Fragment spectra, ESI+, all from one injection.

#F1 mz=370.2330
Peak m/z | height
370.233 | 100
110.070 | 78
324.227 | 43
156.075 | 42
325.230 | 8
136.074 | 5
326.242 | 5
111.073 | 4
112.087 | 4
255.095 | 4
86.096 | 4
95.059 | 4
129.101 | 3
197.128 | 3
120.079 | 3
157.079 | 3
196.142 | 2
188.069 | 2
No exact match. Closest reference: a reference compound, CCCCCCCCCCCC(=O)NC(Cc1c[nH]cn1)C(=O)O ([M+H]+ 338.2438), shifted by +31.9898 (+O2). That gives C18H31N3O5 ([M+H]+). The formula is firmer than the structure. Elutes at 2.9 min.
Assigned peaks: 370.233 precursor; 324.227 C17H30N3O3+ loss of CH2O2; 188.069 C11H10NO2+ loss of C7H22N2O3; 156.075 C6H10N3O2+; 110.070 C5H8N3+; 95.059 C5H7N2+

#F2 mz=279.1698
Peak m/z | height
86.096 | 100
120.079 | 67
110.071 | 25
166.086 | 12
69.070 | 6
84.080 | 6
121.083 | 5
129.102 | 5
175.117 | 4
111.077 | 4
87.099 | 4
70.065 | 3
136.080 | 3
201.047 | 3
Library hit: H-Leu-Phe-OH; C15H22N2O3; [M+H]+; CC(C)CC(N)C(=O)NC(Cc1ccccc1)C(=O)O. Stereochemistry is not determined. Compound class: Organic acids and derivatives > Carboxylic acids and derivatives. Elutes at 2.9 min.
Assigned peaks: 129.102 C6H13N2O+ loss of C9H10O2; 120.079 C8H10N+ loss of C7H13NO3; 86.096 C5H12N+ loss of C10H11NO3; 84.080 C5H10N+ loss of C10H13NO3; 70.065 C4H8N+; 69.070 C5H9+

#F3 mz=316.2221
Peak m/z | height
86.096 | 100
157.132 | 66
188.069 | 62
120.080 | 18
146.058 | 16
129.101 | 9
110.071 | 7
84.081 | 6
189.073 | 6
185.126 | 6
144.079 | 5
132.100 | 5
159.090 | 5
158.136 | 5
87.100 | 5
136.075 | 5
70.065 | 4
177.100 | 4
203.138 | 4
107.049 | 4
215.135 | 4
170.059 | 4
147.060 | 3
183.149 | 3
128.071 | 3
C15H30N3O4+; most likely C15H29N3O4 as [M+H]+. No structure assigned. Confidence 0.95. Elutes at 3.0 min.
Chance of each structure for C15H29N3O4 [M+H]+: Leu-Ala-Leu, CC(C)CC(N)C(=O)NC(C)C(=O)NC(CC(C)C)C(=O)O (0.13); Leu-Ala-Ile, CCC(C)C(NC(=O)C(C)NC(=O)C(N)CC(C)C)C(=O)O (0.04); Ile-Ala-Leu, CCC(C)C(N)C(=O)NC(C)C(=O)NC(CC(C)C)C(=O)O (0.04); Ile-Ala-Ile, CCC(C)C(N)C(=O)NC(C)C(=O)NC(C(=O)O)C(C)CC (0.03); none of these (0.76)
Assigned peaks: 185.126 C9H17N2O2+ loss of C6H13NO2; 159.090 C10H11N2+ loss of C5H19NO4; 157.132 C8H17N2O+ loss of C7H13NO3; 146.058 C9H8NO+ loss of C6H22N2O3; 144.079 C10H10N+ loss of C5H20N2O4; 136.075 C8H10NO+ loss of C7H20N2O3; 132.100 C6H14NO2+ loss of C9H16N2O2; 129.101 C6H13N2O+ loss of C9H17NO3; 120.080 C8H10N+ loss of C7H20N2O4; 110.071 C5H8N3+; 86.096 C5H12N+; 84.081 C5H10N+; 70.065 C4H8N+

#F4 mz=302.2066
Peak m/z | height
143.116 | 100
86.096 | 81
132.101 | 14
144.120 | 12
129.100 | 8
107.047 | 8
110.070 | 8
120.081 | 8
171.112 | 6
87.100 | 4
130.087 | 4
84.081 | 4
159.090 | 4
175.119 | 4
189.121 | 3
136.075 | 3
C14H28N3O4+; most likely C14H27N3O4 as [M+H]+. No structure assigned. Confidence 0.96. Elutes at 3.0 min.
Chance of each structure for C14H27N3O4 [M+H]+: Gly-Ile-Ile, CCC(C)C(NC(=O)C(NC(=O)CN)C(C)CC)C(=O)O (0.17); Gly-Leu-Ile, CCC(C)C(NC(=O)C(CC(C)C)NC(=O)CN)C(=O)O (0.05); Gly-Ile-Leu, CCC(C)C(NC(=O)CN)C(=O)NC(CC(C)C)C(=O)O (0.04); none of these (0.74)
Assigned peaks: 171.112 C8H15N2O2+ loss of C6H13NO2; 159.090 C10H11N2+ loss of C4H17NO4; 143.116 C7H15N2O+ loss of C7H13NO3; 132.101 C6H14NO2+ loss of C8H14N2O2; 129.100 C6H13N2O+ loss of C8H15NO3; 120.081 C8H10N+ loss of C6H18N2O4; 110.070 C5H8N3+ loss of C9H20O4; 86.096 C5H12N+; 84.081 C5H10N+

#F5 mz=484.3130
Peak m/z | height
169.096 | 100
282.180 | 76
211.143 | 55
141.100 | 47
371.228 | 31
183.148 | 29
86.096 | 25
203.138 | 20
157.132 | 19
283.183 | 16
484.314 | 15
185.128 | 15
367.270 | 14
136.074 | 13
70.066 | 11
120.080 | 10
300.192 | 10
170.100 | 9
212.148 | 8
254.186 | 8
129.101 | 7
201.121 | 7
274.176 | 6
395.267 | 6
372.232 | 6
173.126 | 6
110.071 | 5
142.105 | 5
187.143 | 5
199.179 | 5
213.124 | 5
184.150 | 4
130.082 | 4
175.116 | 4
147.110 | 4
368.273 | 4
C23H42N5O6+; most likely C23H41N5O6 as [M+H]+. No structure assigned. Likely class: Polypeptides. Confidence 0.97. Elutes at 3.2 min.
Assigned peaks: 282.180 C14H24N3O3+; 213.124 C15H17O+; 211.143 C11H19N2O2+; 203.138 C9H19N2O3+; 201.121 C9H17N2O3+; 199.179 C11H23N2O+; 187.143 C9H19N2O2+; 185.128 C9H17N2O2+; 183.148 C10H19N2O+; 175.116 C6H15N4O2+; 173.126 C8H17N2O2+; 169.096 C8H13N2O2+; 157.132 C8H17N2O+; 141.100 C7H13N2O+; 136.074 C8H10NO+; 129.101 C6H13N2O+; 120.080 C8H10N+; 86.096 C5H12N+; 70.066 C4H8N+

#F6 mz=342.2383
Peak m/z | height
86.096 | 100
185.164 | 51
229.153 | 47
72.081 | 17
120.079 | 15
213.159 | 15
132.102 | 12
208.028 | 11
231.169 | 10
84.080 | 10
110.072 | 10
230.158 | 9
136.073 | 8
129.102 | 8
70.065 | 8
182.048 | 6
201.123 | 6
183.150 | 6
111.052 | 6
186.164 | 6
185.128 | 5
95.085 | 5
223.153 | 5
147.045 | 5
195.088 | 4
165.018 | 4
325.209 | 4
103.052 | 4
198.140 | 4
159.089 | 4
C17H32N3O4+; most likely C17H31N3O4 as [M+H]+. No structure assigned. Likely class: Carboxylic acids and derivatives. Confidence 0.96. Elutes at 3.2 min.
Assigned peaks: 325.209 C17H29N2O4+ loss of NH3; 231.169 C11H23N2O3+ loss of C6H9NO; 229.153 C11H21N2O3+ loss of C6H11NO; 213.159 C11H21N2O2+ loss of C6H11NO2; 185.164 C10H21N2O+ loss of C7H11NO3; 185.128 C9H17N2O2+ loss of C8H15NO2; 136.073 C8H10NO+; 132.102 C6H14NO2+; 129.102 C6H13N2O+; 120.079 C8H10N+; 103.052 C8H7+; 95.085 C7H11+; 86.096 C5H12N+; 84.080 C5H10N+; 72.081 C4H10N+; 70.065 C4H8N+

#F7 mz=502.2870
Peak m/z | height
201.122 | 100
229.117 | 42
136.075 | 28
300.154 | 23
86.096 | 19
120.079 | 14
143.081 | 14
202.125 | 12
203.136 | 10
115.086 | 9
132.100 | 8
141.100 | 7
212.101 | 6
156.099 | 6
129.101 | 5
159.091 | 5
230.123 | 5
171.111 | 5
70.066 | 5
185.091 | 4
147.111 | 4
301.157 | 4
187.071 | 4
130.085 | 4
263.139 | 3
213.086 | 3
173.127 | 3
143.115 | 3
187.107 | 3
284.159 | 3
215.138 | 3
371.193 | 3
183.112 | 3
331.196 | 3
C22H40N5O8+; most likely C22H39N5O8 as [M+H]+. No structure assigned. Confidence 0.94. Elutes at 3.2 min.
Assigned peaks: 300.154 C13H22N3O5+; 229.117 C10H17N2O4+; 212.101 C9H14N3O3+; 203.136 C9H19N2O3+; 201.122 C9H17N2O3+; 171.111 C8H15N2O2+; 159.091 C10H11N2+; 143.081 C6H11N2O2+; 136.075 C8H10NO+; 132.100 C6H14NO2+; 129.101 C6H13N2O+; 120.079 C8H10N+; 115.086 C5H11N2O+; 86.096 C5H12N+; 70.066 C4H8N+

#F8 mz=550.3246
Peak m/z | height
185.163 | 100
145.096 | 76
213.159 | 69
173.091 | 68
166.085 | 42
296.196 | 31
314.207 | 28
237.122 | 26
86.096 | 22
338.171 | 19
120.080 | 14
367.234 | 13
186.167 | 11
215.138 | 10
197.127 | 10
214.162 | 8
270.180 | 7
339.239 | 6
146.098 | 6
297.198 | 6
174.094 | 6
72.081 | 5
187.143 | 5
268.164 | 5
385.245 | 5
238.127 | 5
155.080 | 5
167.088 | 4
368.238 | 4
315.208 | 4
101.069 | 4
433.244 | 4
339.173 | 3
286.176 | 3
C27H44N5O7+; most likely C27H43N5O7 as [M+H]+. No structure assigned. Likely class: Carboxylic acids and derivatives. Confidence 0.99. Elutes at 3.4 min.
Chance of each structure for C27H43N5O7 [M+H]+: CC(C)CC(NC(=O)C(N)C(C)C)C(=O)NC(C(=O)NC(C)C(=O)NC(Cc1ccccc1)C(=O)O)C(C)O (in silico) (0.14); none of these (0.86)
Assigned peaks: 338.171 C16H24N3O5+; 270.180 C13H24N3O3+; 268.164 C13H22N3O3+; 237.122 C12H17N2O3+; 215.138 C10H19N2O3+; 213.159 C11H21N2O2+; 197.127 C10H17N2O2+; 187.143 C9H19N2O2+; 185.163 C10H21N2O+; 173.091 C7H13N2O3+; 166.085 C9H12NO2+; 155.080 C7H11N2O2+; 145.096 C6H13N2O2+; 120.080 C8H10N+; 86.096 C5H12N+; 72.081 C4H10N+

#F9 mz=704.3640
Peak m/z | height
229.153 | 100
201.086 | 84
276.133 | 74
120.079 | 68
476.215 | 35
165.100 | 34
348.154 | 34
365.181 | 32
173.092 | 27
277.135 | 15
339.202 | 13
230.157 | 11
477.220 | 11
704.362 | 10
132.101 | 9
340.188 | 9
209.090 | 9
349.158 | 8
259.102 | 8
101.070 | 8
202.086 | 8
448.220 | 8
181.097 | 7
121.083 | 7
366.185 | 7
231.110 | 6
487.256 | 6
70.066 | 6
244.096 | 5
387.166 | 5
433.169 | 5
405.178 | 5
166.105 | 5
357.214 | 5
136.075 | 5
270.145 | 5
C33H50N7O10+; most likely C33H49N7O10 as [M+H]+. No structure assigned. Likely class: Polypeptides. Confidence 0.97. Elutes at 3.5 min.
Assigned peaks: 704.362 precursor; 433.169 C20H25N4O7+; 405.178 C24H25N2O4+; 357.214 C21H29N2O3+; 276.133 C14H18N3O3+; 231.110 C13H15N2O2+; 229.153 C11H21N2O3+; 209.090 C10H13N2O3+; 181.097 C9H13N2O2+; 173.092 C7H13N2O3+; 165.100 C9H13N2O+; 136.075 C8H10NO+; 132.101 C6H14NO2+; 120.079 C8H10N+; 101.070 C4H9N2O+; 70.066 C4H8N+

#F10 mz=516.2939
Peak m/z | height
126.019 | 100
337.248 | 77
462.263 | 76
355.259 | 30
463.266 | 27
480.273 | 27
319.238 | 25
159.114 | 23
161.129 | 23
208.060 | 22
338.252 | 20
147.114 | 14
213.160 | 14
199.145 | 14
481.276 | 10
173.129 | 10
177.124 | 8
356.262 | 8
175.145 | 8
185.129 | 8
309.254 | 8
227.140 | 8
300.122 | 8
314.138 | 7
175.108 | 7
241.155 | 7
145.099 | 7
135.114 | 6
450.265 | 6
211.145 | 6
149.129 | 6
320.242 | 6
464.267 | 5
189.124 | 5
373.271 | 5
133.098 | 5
C26H46NO7S+; most likely C26H45NO7S as [M+H]+. No structure assigned. Likely class: Steroids and steroid derivatives. Confidence 0.99. Elutes at 3.9 min.
Chance of each structure for C26H45NO7S [M+H]+: taurohyocholic acid, CC(CCC(=O)NCCS(=O)(=O)O)C1CCC2C3C(O)C(O)C4CC(O)CCC4(C)C3CCC12C (0.30); CC(CCC(=O)NCCS(=O)(=O)O)C1CCC2C3(O)CCC4CC(O)CCC4(C)C3CC(O)C12C (0.05); CC(CCC(=O)NCCS(=O)(=O)O)C1CCC2C3CC(O)C4CC(O)CCC4(C)C3CC(O)C12C (0.03); none of these (0.62)
Assigned peaks: 480.273 C26H42NO5S+ loss of 2 H2O; 462.263 C26H40NO4S+ loss of 3 H2O; 450.265 C25H40NO4S+ loss of CH6O3; 337.248 C24H33O+ loss of C2H13NO6S; 319.238 C24H31+ loss of C2H15NO7S; 314.138 C15H24NO4S+; 309.254 C23H33+; 300.122 C14H22NO4S+; 241.155 C17H21O+; 227.140 C16H19O+; 213.160 C16H21+; 211.145 C16H19+; 199.145 C15H19+; 189.124 C13H17O+; 185.129 C14H17+; 177.124 C12H17O+; 175.145 C13H19+; 173.129 C13H17+; 159.114 C12H15+; 147.114 C11H15+; 145.099 C11H13+; 135.114 C10H15+; 126.019 C2H8NO3S+

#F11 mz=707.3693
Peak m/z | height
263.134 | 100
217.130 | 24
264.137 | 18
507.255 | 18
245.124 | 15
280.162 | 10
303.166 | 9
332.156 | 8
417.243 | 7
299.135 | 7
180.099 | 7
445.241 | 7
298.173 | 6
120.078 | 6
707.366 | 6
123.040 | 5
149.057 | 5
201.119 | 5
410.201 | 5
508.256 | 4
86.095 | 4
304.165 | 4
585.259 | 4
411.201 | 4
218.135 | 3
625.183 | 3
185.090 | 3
C37H51N6O8+; most likely C37H50N6O8 as [M+H]+. No structure assigned. Confidence 0.97. Elutes at 4.2 min.
Chance of each structure for C37H50N6O8 [M+H]+: CCC(C)C(N)C(=O)NC(CO)C(=O)N1CCCC1C(=O)NC(Cc1ccccc1)C(=O)N1CCCC1C(=O)NC(Cc1ccccc1)C(=O)O (in silico) (0.17); CC(C)CC(N)C(=O)NC(CO)C(=O)N1CCCC1C(=O)NC(Cc1ccccc1)C(=O)N1CCCC1C(=O)NC(Cc1ccccc1)C(=O)O (in silico) (0.05); none of these (0.78)
Assigned peaks: 707.366 precursor; 299.135 C17H19N2O3+; 298.173 C14H24N3O4+; 280.162 C14H22N3O3+; 180.099 C10H14NO2+

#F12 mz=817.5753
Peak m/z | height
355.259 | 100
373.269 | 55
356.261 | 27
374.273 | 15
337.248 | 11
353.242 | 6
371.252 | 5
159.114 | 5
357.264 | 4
Ion formula C48H81O10+; adduct and structure open. Likely class: Steroids and steroid derivatives. Confidence 1.00. Elutes at 4.8 min.
Chance of each structure for C24H40O5 [2M+H]+: cholic acid, CC(CCC(=O)O)C1CCC2C3C(O)CC4CC(O)CCC4(C)C3CC(O)C12C (0.30); none of these (0.70)
Assigned peaks: 373.269 C24H37O3+; 371.252 C24H35O3+; 355.259 C24H35O2+; 353.242 C24H33O2+; 337.248 C24H33O+; 159.114 C12H15+

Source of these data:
Source: Mus musculus
Instrument: impact
Method: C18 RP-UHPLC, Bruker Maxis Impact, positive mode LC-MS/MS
